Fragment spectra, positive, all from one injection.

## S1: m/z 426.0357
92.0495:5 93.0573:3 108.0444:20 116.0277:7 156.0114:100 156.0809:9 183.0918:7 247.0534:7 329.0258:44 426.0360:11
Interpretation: Likely formula C15H15N5O4S3 ([M+H]+, ion C15H16N5O4S3+). (p = 1.00). tR 8.7 min.
Ranked candidates for C15H15N5O4S3 [M+H]+: Cc1nnc(NS(=O)(=O)c2ccc(NS(=O)(=O)c3ccc(N)cc3)cc2)s1 (in silico) (0.22) | none of these (0.78)
Peak formulas, by exact mass: 426.0360: C15H16N5O4S3+ (precursor) | 329.0258: C10H11N5O4S2+• | 247.0534: C12H11N2O2S+ | 156.0809: C11H10N+ | 156.0114: C6H6NO2S+ | 116.0277: C3H6N3S+ | 108.0444: C6H6NO+ | 92.0495: C6H6N+

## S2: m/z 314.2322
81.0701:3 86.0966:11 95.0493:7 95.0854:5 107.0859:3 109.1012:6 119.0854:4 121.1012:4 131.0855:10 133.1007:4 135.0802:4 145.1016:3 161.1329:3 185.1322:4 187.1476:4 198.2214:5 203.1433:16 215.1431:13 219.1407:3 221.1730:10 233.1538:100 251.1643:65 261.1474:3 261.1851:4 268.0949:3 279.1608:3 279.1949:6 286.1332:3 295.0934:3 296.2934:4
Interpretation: Likely formula C17H28O4 ([M+NH4]+, ion C17H32NO4+). (p = 0.95). tR 8.7 min.
Peak formulas, by exact mass: 279.1949: C17H27O3+ | 261.1851: C17H25O2+ | 251.1643: C15H23O3+ | 233.1538: C15H21O2+ | 215.1431: C15H19O+ | 203.1433: C14H19O+ | 198.2214: C13H28N+ | 131.0855: C10H11+ | 121.1012: C9H13+ | 109.1012: C8H13+ | 95.0854: C7H11+ | 95.0493: C6H7O+

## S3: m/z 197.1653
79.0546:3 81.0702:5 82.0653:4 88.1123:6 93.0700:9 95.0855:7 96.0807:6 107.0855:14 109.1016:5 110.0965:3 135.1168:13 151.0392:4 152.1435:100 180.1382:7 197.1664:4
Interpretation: Composition C11H21N2O+; not identified further. (p = 0.99). tR 8.7 min.
Peak formulas, by exact mass: 197.1664: C11H21N2O+ (precursor) | 180.1382: C11H18NO+ | 152.1435: C10H18N+ | 135.1168: C10H15+ | 109.1016: C8H13+ | 107.0855: C8H11+ | 96.0807: C6H10N+ | 95.0855: C7H11+ | 93.0700: C7H9+ | 88.1123: C5H14N+ | 82.0653: C5H8N+ | 81.0702: C6H9+

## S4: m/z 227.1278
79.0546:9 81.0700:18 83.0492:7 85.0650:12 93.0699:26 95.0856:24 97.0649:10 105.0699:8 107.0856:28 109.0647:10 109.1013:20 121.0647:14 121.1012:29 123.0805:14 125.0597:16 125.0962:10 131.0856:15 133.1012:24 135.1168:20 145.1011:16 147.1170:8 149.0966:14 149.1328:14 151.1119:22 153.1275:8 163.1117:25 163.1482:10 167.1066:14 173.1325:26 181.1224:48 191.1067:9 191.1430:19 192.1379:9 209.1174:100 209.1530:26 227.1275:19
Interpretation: Likely formula C12H18O4 ([M+H]+, ion C12H19O4+). (p = 0.94). tR 8.8 min.
Peak formulas, by exact mass: 227.1275: C12H19O4+ (precursor) | 209.1174: C12H17O3+ | 191.1067: C12H15O2+ | 181.1224: C11H17O2+ | 167.1066: C10H15O2+ | 163.1117: C11H15O+ | 153.1275: C10H17O+ | 151.1119: C10H15O+ | 149.1328: C11H17+ | 149.0966: C10H13O+ | 147.1170: C11H15+ | 145.1011: C11H13+ | 135.1168: C10H15+ | 133.1012: C10H13+ | 131.0856: C10H11+ | 125.0962: C8H13O+ | 125.0597: C7H9O2+ | 123.0805: C8H11O+ | 121.1012: C9H13+ | 121.0647: C8H9O+ | 109.1013: C8H13+ | 109.0647: C7H9O+ | 107.0856: C8H11+ | 105.0699: C8H9+ | 97.0649: C6H9O+ | 95.0856: C7H11+ | 93.0699: C7H9+ | 85.0650: C5H9O+ | 83.0492: C5H7O+ | 81.0700: C6H9+ | 79.0546: C6H7+

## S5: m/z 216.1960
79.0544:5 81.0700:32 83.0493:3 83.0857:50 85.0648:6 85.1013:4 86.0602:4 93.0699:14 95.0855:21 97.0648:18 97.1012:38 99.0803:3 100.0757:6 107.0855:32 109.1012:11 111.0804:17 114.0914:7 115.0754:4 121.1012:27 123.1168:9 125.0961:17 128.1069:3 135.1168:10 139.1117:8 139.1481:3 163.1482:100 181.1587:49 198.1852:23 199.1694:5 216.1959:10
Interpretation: Composition C12H26NO2+; not identified further. (p = 1.00). tR 8.8 min.
Peak formulas, by exact mass: 216.1959: C12H26NO2+ (precursor) | 199.1694: C12H23O2+ | 198.1852: C12H24NO+ | 181.1587: C12H21O+ | 163.1482: C12H19+ | 139.1117: C9H15O+ | 135.1168: C10H15+ | 123.1168: C9H15+ | 121.1012: C9H13+ | 114.0914: C6H12NO+ | 111.0804: C7H11O+ | 109.1012: C8H13+ | 107.0855: C8H11+ | 100.0757: C5H10NO+ | 97.1012: C7H13+ | 97.0648: C6H9O+ | 95.0855: C7H11+ | 93.0699: C7H9+ | 85.0648: C5H9O+ | 83.0857: C6H11+ | 81.0700: C6H9+ | 79.0544: C6H7+

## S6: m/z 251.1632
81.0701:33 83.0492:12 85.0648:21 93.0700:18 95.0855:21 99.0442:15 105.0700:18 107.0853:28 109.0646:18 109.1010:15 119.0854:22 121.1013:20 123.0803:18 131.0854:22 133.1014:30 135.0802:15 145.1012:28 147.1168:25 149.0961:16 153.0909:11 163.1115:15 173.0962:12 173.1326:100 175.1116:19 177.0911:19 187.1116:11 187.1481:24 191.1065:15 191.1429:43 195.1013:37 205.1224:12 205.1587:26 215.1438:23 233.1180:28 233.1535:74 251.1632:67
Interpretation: Composition C15H23O3+; not identified further. (p = 1.00). tR 8.8 min.
Peak formulas, by exact mass: 251.1632: C15H23O3+ (precursor) | 233.1535: C15H21O2+ | 215.1438: C15H19O+ | 205.1587: C14H21O+ | 205.1224: C13H17O2+ | 195.1013: C11H15O3+ | 191.1429: C13H19O+ | 191.1065: C12H15O2+ | 187.1481: C14H19+ | 187.1116: C13H15O+ | 177.0911: C11H13O2+ | 175.1116: C12H15O+ | 173.1326: C13H17+ | 173.0962: C12H13O+ | 163.1115: C11H15O+ | 153.0909: C9H13O2+ | 149.0961: C10H13O+ | 147.1168: C11H15+ | 145.1012: C11H13+ | 135.0802: C9H11O+ | 133.1014: C10H13+ | 131.0854: C10H11+ | 123.0803: C8H11O+ | 121.1013: C9H13+ | 119.0854: C9H11+ | 109.1010: C8H13+ | 109.0646: C7H9O+ | 107.0853: C8H11+ | 105.0700: C8H9+ | 99.0442: C5H7O2+ | 95.0855: C7H11+ | 93.0700: C7H9+ | 85.0648: C5H9O+ | 83.0492: C5H7O+ | 81.0701: C6H9+

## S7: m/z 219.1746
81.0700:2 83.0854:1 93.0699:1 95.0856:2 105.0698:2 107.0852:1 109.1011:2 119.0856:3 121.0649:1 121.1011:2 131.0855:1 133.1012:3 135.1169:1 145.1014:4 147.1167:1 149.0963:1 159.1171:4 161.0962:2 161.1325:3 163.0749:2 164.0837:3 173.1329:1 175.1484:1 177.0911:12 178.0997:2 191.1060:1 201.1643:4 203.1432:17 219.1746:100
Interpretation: Composition C15H23O+; not identified further. (p = 0.94). tR 8.9 min.
Peak formulas, by exact mass: 219.1746: C15H23O+ (precursor) | 203.1432: C14H19O+ | 201.1643: C15H21+ | 175.1484: C13H19+ | 173.1329: C13H17+ | 161.1325: C12H17+ | 161.0962: C11H13O+ | 159.1171: C12H15+ | 149.0963: C10H13O+ | 147.1167: C11H15+ | 145.1014: C11H13+ | 135.1169: C10H15+ | 133.1012: C10H13+ | 131.0855: C10H11+ | 121.1011: C9H13+ | 121.0649: C8H9O+ | 119.0856: C9H11+ | 109.1011: C8H13+ | 107.0852: C8H11+ | 105.0698: C8H9+ | 95.0856: C7H11+ | 93.0699: C7H9+ | 81.0700: C6H9+

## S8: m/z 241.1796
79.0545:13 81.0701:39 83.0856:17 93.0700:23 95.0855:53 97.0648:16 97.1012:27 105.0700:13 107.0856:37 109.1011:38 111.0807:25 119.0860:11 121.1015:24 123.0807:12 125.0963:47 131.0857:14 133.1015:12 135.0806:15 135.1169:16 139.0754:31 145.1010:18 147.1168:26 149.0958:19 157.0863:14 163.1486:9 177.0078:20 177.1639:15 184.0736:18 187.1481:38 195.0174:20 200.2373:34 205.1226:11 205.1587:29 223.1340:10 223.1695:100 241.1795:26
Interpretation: Likely formula C14H24O3 ([M+H]+, ion C14H25O3+). (p = 0.91). tR 8.9 min.
Peak formulas, by exact mass: 241.1795: C14H25O3+ (precursor) | 223.1695: C14H23O2+ | 205.1587: C14H21O+ | 187.1481: C14H19+ | 177.1639: C13H21+ | 163.1486: C12H19+ | 157.0863: C8H13O3+ | 147.1168: C11H15+ | 145.1010: C11H13+ | 139.0754: C8H11O2+ | 135.1169: C10H15+ | 131.0857: C10H11+ | 125.0963: C8H13O+ | 123.0807: C8H11O+ | 121.1015: C9H13+ | 119.0860: C9H11+ | 111.0807: C7H11O+ | 109.1011: C8H13+ | 107.0856: C8H11+ | 105.0700: C8H9+ | 97.1012: C7H13+ | 97.0648: C6H9O+ | 95.0855: C7H11+ | 93.0700: C7H9+ | 83.0856: C6H11+ | 81.0701: C6H9+ | 79.0545: C6H7+

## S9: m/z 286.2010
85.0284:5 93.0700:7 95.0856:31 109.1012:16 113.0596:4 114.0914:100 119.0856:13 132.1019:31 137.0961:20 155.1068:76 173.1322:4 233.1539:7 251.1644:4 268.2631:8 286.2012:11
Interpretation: Composition C15H28NO4+; not identified further. (p = 1.00). tR 8.9 min.
Peak formulas, by exact mass: 286.2012: C15H28NO4+ (precursor) | 251.1644: C15H23O3+ | 233.1539: C15H21O2+ | 173.1322: C13H17+ | 155.1068: C9H15O2+ | 137.0961: C9H13O+ | 132.1019: C6H14NO2+ | 119.0856: C9H11+ | 114.0914: C6H12NO+ | 109.1012: C8H13+ | 95.0856: C7H11+ | 93.0700: C7H9+ | 85.0284: C4H5O2+

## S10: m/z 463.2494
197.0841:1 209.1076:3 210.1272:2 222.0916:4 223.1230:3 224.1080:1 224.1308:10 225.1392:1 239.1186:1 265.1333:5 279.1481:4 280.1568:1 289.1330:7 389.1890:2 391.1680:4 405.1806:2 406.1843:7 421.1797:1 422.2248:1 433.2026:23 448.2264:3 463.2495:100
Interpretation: Composition C30H31N4O+; not identified further. (p = 0.94). tR 8.9 min.
Peak formulas, by exact mass: 463.2495: C30H31N4O+ (precursor) | 448.2264: C29H28N4O+• | 433.2026: C28H25N4O+ | 422.2248: C28H28N3O+ | 391.1680: C26H21N3O+• | 289.1330: C19H17N2O+ | 279.1481: C18H19N2O+ | 265.1333: C17H17N2O+ | 225.1392: C15H17N2+ | 224.1308: C15H16N2+• | 224.1080: C15H14NO+ | 223.1230: C15H15N2+ | 222.0916: C15H12NO+ | 210.1272: C15H16N+ | 209.1076: C14H13N2+

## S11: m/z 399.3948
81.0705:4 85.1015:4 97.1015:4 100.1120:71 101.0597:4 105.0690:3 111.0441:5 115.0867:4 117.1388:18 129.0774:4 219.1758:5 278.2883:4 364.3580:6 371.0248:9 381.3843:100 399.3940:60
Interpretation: Likely formula C24H50N2O2 ([M+H]+, ion C24H51N2O2+). (p = 0.97). tR 8.9 min.
Ranked candidates for C24H50N2O2 [M+H]+: N-(6-aminohexyl)-12-hydroxyoctadecanamide, CCCCCCC(O)CCCCCCCCCCC(=O)NCCCCCCN (0.30) | CCCCCCCCCCCCCCCC(O)CC(=O)NCCCCCCN (in silico) (0.04) | CCCCCCCCC(O)CCCCCCCCC(=O)NCCCCCCN (in silico) (0.03) | none of these (0.63)
Peak formulas, by exact mass: 399.3940: C24H51N2O2+ (precursor) | 381.3843: C24H49N2O+ | 364.3580: C24H46NO+ | 117.1388: C6H17N2+ | 111.0441: C6H7O2+ | 100.1120: C6H14N+ | 85.1015: C6H13+

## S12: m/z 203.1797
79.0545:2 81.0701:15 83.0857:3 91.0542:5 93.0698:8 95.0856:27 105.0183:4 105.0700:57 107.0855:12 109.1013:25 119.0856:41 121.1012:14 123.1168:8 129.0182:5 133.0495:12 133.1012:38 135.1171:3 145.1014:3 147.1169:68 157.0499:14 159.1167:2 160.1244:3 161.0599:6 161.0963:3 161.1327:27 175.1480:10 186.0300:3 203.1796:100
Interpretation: Composition C15H23+; not identified further. (p = 1.00). tR 8.9 min.
Peak formulas, by exact mass: 203.1796: C15H23+ (precursor) | 175.1480: C13H19+ | 161.1327: C12H17+ | 147.1169: C11H15+ | 145.1014: C11H13+ | 135.1171: C10H15+ | 133.1012: C10H13+ | 123.1168: C9H15+ | 121.1012: C9H13+ | 119.0856: C9H11+ | 109.1013: C8H13+ | 107.0855: C8H11+ | 105.0700: C8H9+ | 95.0856: C7H11+ | 93.0698: C7H9+ | 91.0542: C7H7+ | 83.0857: C6H11+ | 81.0701: C6H9+

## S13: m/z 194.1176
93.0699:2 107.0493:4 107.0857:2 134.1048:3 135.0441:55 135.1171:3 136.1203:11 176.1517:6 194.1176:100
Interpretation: Composition C11H16NO2+; not identified further. (p = 0.99). tR 9.0 min.
Peak formulas, by exact mass: 194.1176: C11H16NO2+ (precursor) | 135.1171: C10H15+ | 135.0441: C8H7O2+ | 107.0493: C7H7O+

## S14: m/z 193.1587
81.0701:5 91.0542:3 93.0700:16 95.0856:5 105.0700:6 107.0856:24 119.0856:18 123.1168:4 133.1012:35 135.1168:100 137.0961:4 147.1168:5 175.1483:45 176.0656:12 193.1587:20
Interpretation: Likely formula C13H20O ([M+H]+, ion C13H21O+). (p = 0.78). tR 9.0 min.
Ranked candidates for C13H20O [M+H]+: Ionone, CC(=O)C=CC1C(C)=CCCC1(C)C (0.05) | 1-(3-methyl-6-prop-1-en-2-ylcyclohex-2-en-1-yl)propan-2-one, C=C(C)C1CCC(C)=CC1CC(C)=O (0.05) | pseudoionone, CC(=O)C=CC=C(C)CCC=C(C)C (0.04) | none of these (0.86)
Peak formulas, by exact mass: 193.1587: C13H21O+ (precursor) | 175.1483: C13H19+ | 147.1168: C11H15+ | 137.0961: C9H13O+ | 135.1168: C10H15+ | 133.1012: C10H13+ | 123.1168: C9H15+ | 119.0856: C9H11+ | 107.0856: C8H11+ | 105.0700: C8H9+ | 95.0856: C7H11+ | 93.0700: C7H9+ | 81.0701: C6H9+

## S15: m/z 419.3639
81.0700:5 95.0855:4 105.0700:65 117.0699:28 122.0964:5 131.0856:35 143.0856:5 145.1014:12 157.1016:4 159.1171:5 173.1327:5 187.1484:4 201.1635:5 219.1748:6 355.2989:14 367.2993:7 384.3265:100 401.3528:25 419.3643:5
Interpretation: Likely formula C26H46N2O2 ([M+H]+, ion C26H47N2O2+). (p = 0.85). tR 9.0 min.
Peak formulas, by exact mass: 419.3643: C26H47N2O2+ (precursor) | 401.3528: C26H45N2O+ | 384.3265: C26H42NO+ | 355.2989: C25H39O+ | 219.1748: C15H23O+ | 201.1635: C15H21+ | 187.1484: C14H19+ | 173.1327: C13H17+ | 159.1171: C12H15+ | 145.1014: C11H13+ | 143.0856: C11H11+ | 131.0856: C10H11+ | 122.0964: C8H12N+ | 117.0699: C9H9+ | 105.0700: C8H9+ | 95.0855: C7H11+ | 81.0700: C6H9+

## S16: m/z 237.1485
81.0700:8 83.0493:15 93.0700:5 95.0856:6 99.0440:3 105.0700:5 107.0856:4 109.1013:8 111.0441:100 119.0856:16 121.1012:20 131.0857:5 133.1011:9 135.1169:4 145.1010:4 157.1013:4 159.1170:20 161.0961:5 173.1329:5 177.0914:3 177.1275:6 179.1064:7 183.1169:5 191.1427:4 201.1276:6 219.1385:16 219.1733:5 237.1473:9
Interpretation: Level 3: related to the [M+H]+ ion of 7-methylidene-10-oxo-4-propan-2-ylundec-5-enoic acid, C=C(C=CC(CCC(=O)O)C(C)C)CCC(C)=O, with -CH4 (-16.0313 Da). Ion C14H21O3+, neutral C14H20O3. The link is tentative. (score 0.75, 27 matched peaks). tR 9.0 min.
Peak formulas, by exact mass: 237.1473: C14H21O3+ (precursor) | 219.1385: C14H19O2+ | 201.1276: C14H17O+ | 183.1169: C14H15+ | 179.1064: C11H15O2+ | 177.1275: C12H17O+ | 173.1329: C13H17+ | 161.0961: C11H13O+ | 159.1170: C12H15+ | 157.1013: C12H13+ | 135.1169: C10H15+ | 133.1011: C10H13+ | 131.0857: C10H11+ | 121.1012: C9H13+ | 119.0856: C9H11+ | 111.0441: C6H7O2+ | 109.1013: C8H13+ | 107.0856: C8H11+ | 105.0700: C8H9+ | 99.0440: C5H7O2+ | 95.0856: C7H11+ | 93.0700: C7H9+ | 81.0700: C6H9+

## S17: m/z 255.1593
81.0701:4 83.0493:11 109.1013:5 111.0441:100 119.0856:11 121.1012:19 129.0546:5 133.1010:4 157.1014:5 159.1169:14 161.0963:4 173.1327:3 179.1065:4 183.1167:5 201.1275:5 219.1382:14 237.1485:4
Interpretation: Likely formula C14H22O4 ([M+H]+, ion C14H23O4+). (p = 0.98). tR 9.0 min.
Peak formulas, by exact mass: 237.1485: C14H21O3+ | 219.1382: C14H19O2+ | 201.1275: C14H17O+ | 183.1167: C14H15+ | 179.1065: C11H15O2+ | 159.1169: C12H15+ | 157.1014: C12H13+ | 133.1010: C10H13+ | 129.0546: C6H9O3+ | 121.1012: C9H13+ | 119.0856: C9H11+ | 111.0441: C6H7O2+ | 109.1013: C8H13+ | 83.0493: C5H7O+ | 81.0701: C6H9+

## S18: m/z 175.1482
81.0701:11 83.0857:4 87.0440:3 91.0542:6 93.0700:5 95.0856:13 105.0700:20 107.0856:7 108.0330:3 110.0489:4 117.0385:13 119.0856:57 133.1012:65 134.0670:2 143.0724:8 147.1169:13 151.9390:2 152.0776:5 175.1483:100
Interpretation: Composition C13H19+; not identified further. (p = 1.00). tR 9.0 min.
Peak formulas, by exact mass: 175.1483: C13H19+ (precursor) | 147.1169: C11H15+ | 133.1012: C10H13+ | 119.0856: C9H11+ | 107.0856: C8H11+ | 105.0700: C8H9+ | 95.0856: C7H11+ | 93.0700: C7H9+ | 91.0542: C7H7+ | 83.0857: C6H11+ | 81.0701: C6H9+
